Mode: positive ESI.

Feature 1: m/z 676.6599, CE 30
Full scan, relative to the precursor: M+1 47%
238.2526, 25% <C16H32N+>; 250.2527, 100% <C17H32N+>; 251.2573, 5%
268.2633, 14% <C17H34NO+>; 658.6494, 9% <C44H84NO2+>
The ion is C44H86NO3+. Likely class: Sphingolipids. Elutes at 1162 s.

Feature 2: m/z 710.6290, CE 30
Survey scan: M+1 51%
81.0698, 33% <C6H9+>; 83.0854, 17% <C6H11+>; 85.0648, 18% <C5H9O+>
85.1015, 7% <C6H13+>; 88.1118, 10% <C5H14N+>; 95.0854, 37% <C7H11+>
97.0733, 6%; 97.1012, 21% <C7H13+>; 109.0856, 6%
109.1006, 28% <C8H13+>; 111.1169, 16% <C8H15+>; 121.1009, 13% <C9H13+>
123.1168, 23% <C9H15+>; 127.1120, 25% <C8H15O+>; 135.1167, 8% <C10H15+>
149.1323, 9% <C11H17+>; 197.8228, 6%; 211.2039, 7%
251.2363, 8% <C17H31O+>; 259.8682, 6%; 265.2560, 6%
284.0279, 6%; 363.4017, 7%; 411.3470, 42% <C25H47O4+>
423.3459, 46% <C26H47O4+>; 425.3625, 100% <C26H49O4+>; 426.3613, 7%
451.3781, 52% <C28H51O4+>; 453.3914, 7%; 465.3945, 64%
479.4055, 11%; 493.4260, 15%; 521.4595, 8%
535.4713, 36% <C34H63O4+>; 549.4876, 54% <C35H65O4+>; 591.5300, 35%
triacylglycerol; TG 40:1; C43H80O6; [M+NH4]+. Elutes at 1163 s.

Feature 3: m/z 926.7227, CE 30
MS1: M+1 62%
97.0646, 24% <C6H9O+>; 97.8971, 23%; 105.0700, 33% <C8H9+>
107.0858, 51% <C8H11+>; 109.1012, 63% <C8H13+>; 117.0702, 65% <C9H9+>
119.0857, 41% <C9H11+>; 121.1016, 38% <C9H13+>; 123.1159, 27% <C9H15+>
131.0856, 100% <C10H11+>; 133.1007, 36% <C10H13+>; 135.1176, 31%
143.0861, 26% <C11H11+>; 145.1018, 58% <C11H13+>; 147.1161, 24% <C11H15+>
149.0971, 21%; 159.1174, 59% <C12H15+>; 161.1329, 35% <C12H17+>
173.1322, 53% <C13H17+>; 201.1640, 66% <C15H21+>; 225.1638, 26% <C17H21+>
267.2117, 26%; 323.2570, 49% <C20H35O3+>; 339.2967, 21%
469.1815, 19%; 607.4785, 65% <C36H65NO6+•>
The ion is C60H96NO6+. Likely class: Glycerolipids. Elutes at 1164 s.

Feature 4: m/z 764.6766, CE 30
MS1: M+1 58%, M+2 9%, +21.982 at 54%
81.0693, 5% <C6H9+>; 83.0855, 7% <C6H11+>; 95.0854, 6% <C7H11+>
102.1274, 100%; 135.1176, 5%; 492.4169, 5%
493.4122, 7%; 520.4447, 11%; 521.4452, 20%
The ion is C47H90NO6+. Elutes at 1169 s.

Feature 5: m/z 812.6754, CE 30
91.0544, 12% <C7H7+>; 93.0697, 10% <C7H9+>; 95.0854, 35% <C7H11+>
97.1014, 11% <C7H13+>; 105.0690, 6% <C8H9+>; 107.0856, 17% <C8H11+>
109.1010, 35% <C8H13+>; 111.1172, 7% <C8H15+>; 117.0701, 8% <C9H9+>
119.0852, 16% <C9H11+>; 121.1008, 29% <C9H13+>; 123.1168, 21% <C9H15+>
131.0858, 10% <C10H11+>; 133.1013, 10% <C10H13+>; 135.1166, 21% <C10H15+>
137.1323, 7% <C10H17+>; 145.1015, 13% <C11H13+>; 147.1170, 8% <C11H15+>
149.1323, 17% <C11H17+>; 159.1171, 9% <C12H15+>; 161.1328, 15% <C12H17+>
163.1485, 10% <C12H19+>; 171.1169, 6% <C13H15+>; 173.1328, 9% <C13H17+>
175.1488, 8% <C13H19+>; 177.1638, 7% <C13H21+>; 197.0806, 100% <C10H13O4+>
197.1026, 5%; 201.1640, 12% <C15H21+>; 237.1125, 6% <C13H17O4+>
299.2587, 10%; 493.4254, 26% <C31H57O4+>; 519.4406, 6% <C33H59O4+>
547.4753, 10%; 555.4388, 14% <C36H59O4+>; 583.4741, 8%
Best ion formula, uncertain: C51H90NO6+. Elutes at 1172 s.

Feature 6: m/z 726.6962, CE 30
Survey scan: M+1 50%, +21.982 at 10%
266.2842, 10% <C18H36N+>; 278.2839, 38% <C19H36N+>; 279.2668, 14% <C19H35O+>
296.2945, 96% <C19H38NO+>; 297.2971, 5%; 314.3051, 36% <C19H40NO2+>
412.4158, 6%; 672.6689, 7%; 690.6748, 30% <C45H88NO3+>
691.6801, 4%; 708.6861, 100% <C45H90NO4+>; 709.6921, 12%
[M+H]+ of Cer 45:0;O4, C45H91NO5. Elutes at 1172 s.

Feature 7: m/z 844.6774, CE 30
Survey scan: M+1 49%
95.0857, 12% <C7H11+>; 97.1012, 5% <C7H13+>; 109.1008, 9% <C8H13+>
184.0742, 7%; 339.2813, 5%; 643.4554, 4%
690.3393, 5%; 699.1212, 4%; 703.6591, 100% <C46H87O4+>
704.6609, 12%
The ion is C48H95NO8P+. Likely class: Glycerophospholipids. Elutes at 1173 s.

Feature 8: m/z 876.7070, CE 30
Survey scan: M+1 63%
93.0693, 29% <C7H9+>; 95.0854, 52% <C7H11+>; 97.1014, 17% <C7H13+>
105.0697, 32% <C8H9+>; 107.0854, 33% <C8H11+>; 109.1008, 35% <C8H13+>
117.0697, 41% <C9H9+>; 119.0853, 55% <C9H11+>; 121.1008, 55% <C9H13+>
123.1170, 22% <C9H15+>; 129.0699, 21% <C10H9+>; 131.0853, 53% <C10H11+>
133.1012, 42% <C10H13+>; 135.1166, 28% <C10H15+>; 143.0857, 13% <C11H11+>
145.1012, 46% <C11H13+>; 147.1170, 19% <C11H15+>; 149.1329, 14% <C11H17+>
157.1016, 15% <C12H13+>; 159.1168, 39% <C12H15+>; 161.1327, 38% <C12H17+>
171.1174, 18% <C13H15+>; 173.1317, 26% <C13H17+>; 175.1483, 21% <C13H19+>
185.1333, 15%; 187.1481, 12% <C14H19+>; 199.1488, 13%
201.1637, 51% <C15H21+>; 211.1482, 14% <C16H19+>; 267.2111, 13% <C20H27+>
299.2586, 60%; 333.2423, 13% <C21H33O3+>; 557.4546, 100% <C36H61O4+>
563.5021, 31% <C36H67O4+>; 577.4854, 13% <C39H63NO2+•>; 583.4752, 38% <C41H61NO+•>
The ion is C56H94NO6+. Likely class: Glycerolipids. Elutes at 1174 s.

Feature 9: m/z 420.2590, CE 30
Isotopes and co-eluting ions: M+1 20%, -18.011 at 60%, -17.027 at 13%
74.0966, 48% <C4H12N+>; 88.1117, 100% <C5H14N+>; 99.0443, 56% <C5H7O2+>
102.1272, 41% <C6H16N+>; 162.9916, 44%; 204.1741, 40% <C14H22N+>
Best ion formula, uncertain: C20H38NO8+. Elutes at 1174 s.

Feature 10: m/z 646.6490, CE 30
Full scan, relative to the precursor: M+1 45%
238.2535, 11%; 250.2529, 100% <C17H32N+>; 251.2557, 5%
268.2637, 18% <C17H34NO+>
[M+H-H2O]+ of Cer 43:1;O2, C43H85NO3. Elutes at 1174 s.

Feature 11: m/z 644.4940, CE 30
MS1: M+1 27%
88.1116, 25%; 89.0595, 93% <C4H9O2+>; 133.0857, 100% <C6H13O3+>
177.1120, 39% <C8H17O4+>; 194.1347, 22%; 268.0723, 23%
313.3569, 25%
The ion is C32H70NO11+. Likely class: Organooxygen compounds. Elutes at 1175 s.

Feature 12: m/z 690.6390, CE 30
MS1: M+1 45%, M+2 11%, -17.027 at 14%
72.9025, 7%; 81.0697, 44% <C6H9+>; 83.0854, 64% <C6H11+>
85.1011, 20% <C6H13+>; 88.1118, 11%; 93.0698, 12% <C7H9+>
95.0853, 45% <C7H11+>; 97.1010, 100% <C7H13+>; 107.0853, 11% <C8H11+>
109.1006, 47% <C8H13+>; 111.1165, 59% <C8H15+>; 121.1011, 19% <C9H13+>
123.1168, 29% <C9H15+>; 125.1324, 30% <C9H17+>; 131.0853, 7% <C10H11+>
133.1019, 8% <C10H13+>; 135.1167, 15% <C10H15+>; 137.1333, 19%
149.1331, 10% <C11H17+>; 151.1475, 10% <C11H19+>; 159.1161, 10% <C12H15+>
161.1329, 12% <C12H17+>; 163.1483, 12% <C12H19+>; 167.1073, 8% <C10H15O2+>
173.1328, 14% <C13H17+>; 177.1636, 13% <C13H21+>; 187.1488, 13%
232.0018, 6%; 233.2266, 7% <C17H29+>; 243.2117, 18%
261.2212, 45% <C18H29O+>; 279.2321, 69% <C18H31O2+>; 419.9688, 7%
575.4929, 7%; 673.6274, 7%; 676.5225, 7%
Ion C44H84NO4+, likely [M+NH4]+ of C44H80O4; structure open. Elutes at 1175 s.

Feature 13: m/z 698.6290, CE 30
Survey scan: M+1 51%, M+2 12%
85.0645, 17% <C5H9O+>; 95.0855, 17% <C7H11+>; 97.1009, 21% <C7H13+>
109.1006, 14% <C8H13+>; 241.0079, 14%; 374.7000, 12%
411.3455, 100% <C25H47O4+>; 439.3764, 24% <C27H51O4+>; 453.3954, 22%
579.5345, 51% <C37H71O4+>
Ion C42H84NO6+, likely [M+NH4]+ of C42H80O6; structure open. Likely class: Glycerolipids. Elutes at 1176 s.

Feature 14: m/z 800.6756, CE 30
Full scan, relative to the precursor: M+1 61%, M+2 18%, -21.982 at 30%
91.0544, 17% <C7H7+>; 93.0697, 64% <C7H9+>; 95.0855, 63% <C7H11+>
97.1011, 25% <C7H13+>; 99.0802, 15% <C6H11O+>; 107.0847, 40% <C8H11+>
109.1007, 48% <C8H13+>; 119.0856, 19% <C9H11+>; 121.1009, 91% <C9H13+>
123.1169, 33% <C9H15+>; 135.1167, 86% <C10H15+>; 147.1173, 18% <C11H15+>
149.1318, 50% <C11H17+>; 161.1329, 14% <C12H17+>; 163.1476, 47% <C12H19+>
177.1638, 17% <C13H21+>; 184.0732, 31%; 191.1795, 21% <C14H23+>
205.1954, 16% <C15H25+>; 209.1894, 18% <C14H25O+>; 215.1797, 18% <C16H23+>
223.2053, 15% <C15H27O+>; 243.2118, 23%; 261.2216, 20% <C18H29O+>
283.2265, 39% <C17H31O3+>; 297.2426, 31% <C18H33O3+>; 311.2588, 16%
325.2719, 19%; 505.4251, 100% <C32H57O4+>; 515.4086, 40% <C33H55O4+>
533.4553, 93% <C34H61O4+>; 543.4391, 82% <C35H59O4+>; 557.4543, 91% <C36H61O4+>
559.4740, 16%; 571.4752, 34%; 599.5080, 19%
Lipid: TG 47:5 (C50H86O6, [M+NH4]+). Elutes at 1177 s.

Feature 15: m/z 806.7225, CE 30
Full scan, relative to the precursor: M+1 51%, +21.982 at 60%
88.1119, 100%; 95.0854, 6% <C7H11+>; 160.8102, 5%
184.0731, 11% <C9H12O4+•>; 426.6876, 6%; 575.5065, 25%
The ion is C50H96NO6+. Likely class: Glycerolipids. Elutes at 1177 s.

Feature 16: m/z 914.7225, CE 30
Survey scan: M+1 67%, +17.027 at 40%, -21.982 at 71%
105.0692, 42% <C8H9+>; 107.0855, 25% <C8H11+>; 109.1011, 41% <C8H13+>
117.0700, 51% <C9H9+>; 119.0854, 62% <C9H11+>; 121.1012, 77% <C9H13+>
129.0693, 22% <C10H9+>; 131.0854, 100% <C10H11+>; 133.1013, 63% <C10H13+>
135.1172, 48% <C10H15+>; 138.0956, 22%; 145.1012, 35% <C11H13+>
149.1339, 27%; 159.1169, 37% <C12H15+>; 173.1343, 29%
183.1191, 25%; 187.1463, 28%; 201.1639, 71% <C15H21+>
263.7061, 22%; 289.3217, 24%; 311.2583, 65% <C19H35O3+>
339.2914, 29% <C24H37N+•>; 390.0076, 21%; 595.4740, 61% <C42H61NO+•>
603.5328, 37% <C39H71O4+>; 642.0065, 23%; 774.0109, 22%
The ion is C59H96NO6+. Likely class: Glycerolipids. Elutes at 1182 s.

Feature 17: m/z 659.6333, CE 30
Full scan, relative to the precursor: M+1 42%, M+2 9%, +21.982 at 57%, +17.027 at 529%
71.0854, 18% <C5H11+>; 81.0697, 47% <C6H9+>; 83.0853, 72% <C6H11+>
85.1009, 17% <C6H13+>; 88.1119, 5%; 89.0597, 9%
95.0853, 100% <C7H11+>; 97.1009, 76% <C7H13+>; 105.0694, 5% <C8H9+>
107.0853, 7% <C8H11+>; 109.1009, 96% <C8H13+>; 111.1165, 46% <C8H15+>
119.0859, 5% <C9H11+>; 121.1012, 9% <C9H13+>; 123.1165, 56% <C9H15+>
125.1322, 19% <C9H17+>; 133.0866, 5%; 133.1013, 10% <C10H13+>
135.1169, 11% <C10H15+>; 137.0959, 7% <C9H13O+>; 137.1321, 23% <C10H17+>
147.1170, 9% <C11H15+>; 149.1330, 8% <C11H17+>; 151.1479, 16% <C11H19+>
161.1322, 10% <C12H17+>; 163.1483, 10% <C12H19+>; 165.1273, 9% <C11H17O+>
165.1637, 10% <C12H21+>; 175.1488, 10%; 179.1805, 9%
189.1642, 6% <C14H21+>; 245.2248, 20%; 250.2528, 25%
263.2368, 33% <C18H31O+>; 361.3821, 21% <C26H49+>; 379.3927, 8% <C26H51O+>
Best ion formula, uncertain: C44H83O3+. This ion alone may not settle the call. Elutes at 1182 s.

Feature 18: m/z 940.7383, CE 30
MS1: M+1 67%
105.0696, 58% <C8H9+>; 107.0852, 45% <C8H11+>; 109.1009, 42% <C8H13+>
117.0696, 62% <C9H9+>; 119.0852, 72% <C9H11+>; 121.1009, 50% <C9H13+>
123.1164, 19% <C9H15+>; 129.0696, 27% <C10H9+>; 131.0853, 92% <C10H11+>
133.1009, 54% <C10H13+>; 135.1166, 30% <C10H15+>; 143.0854, 26% <C11H11+>
145.1010, 57% <C11H13+>; 147.1166, 33% <C11H15+>; 149.1321, 17% <C11H17+>
157.1011, 25% <C12H13+>; 159.1166, 52% <C12H15+>; 161.1324, 29% <C12H17+>
163.1478, 12% <C12H19+>; 169.1008, 12% <C13H13+>; 171.1166, 20% <C13H15+>
173.1321, 34% <C13H17+>; 175.1478, 21% <C13H19+>; 183.1162, 15% <C14H15+>
185.1321, 31% <C14H17+>; 187.1476, 21% <C14H19+>; 197.1325, 16% <C15H17+>
199.1478, 19% <C15H19+>; 201.1634, 80% <C15H21+>; 267.2104, 27% <C20H27+>
285.2209, 17% <C20H29O+>; 337.2733, 79% <C21H37O3+>; 359.2587, 16%
621.4874, 100% <C41H65O4+>; 622.4894, 15%; 643.4717, 16% <C43H63O4+>
triacylglycerol; TG 58:12; C61H94O6; [M+NH4]+. Elutes at 1183 s.

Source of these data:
Instrument: Thermo Orbitrap ID-X Tribrid
Method: positive mode lipidomics, C18
Run type: pooled QC
This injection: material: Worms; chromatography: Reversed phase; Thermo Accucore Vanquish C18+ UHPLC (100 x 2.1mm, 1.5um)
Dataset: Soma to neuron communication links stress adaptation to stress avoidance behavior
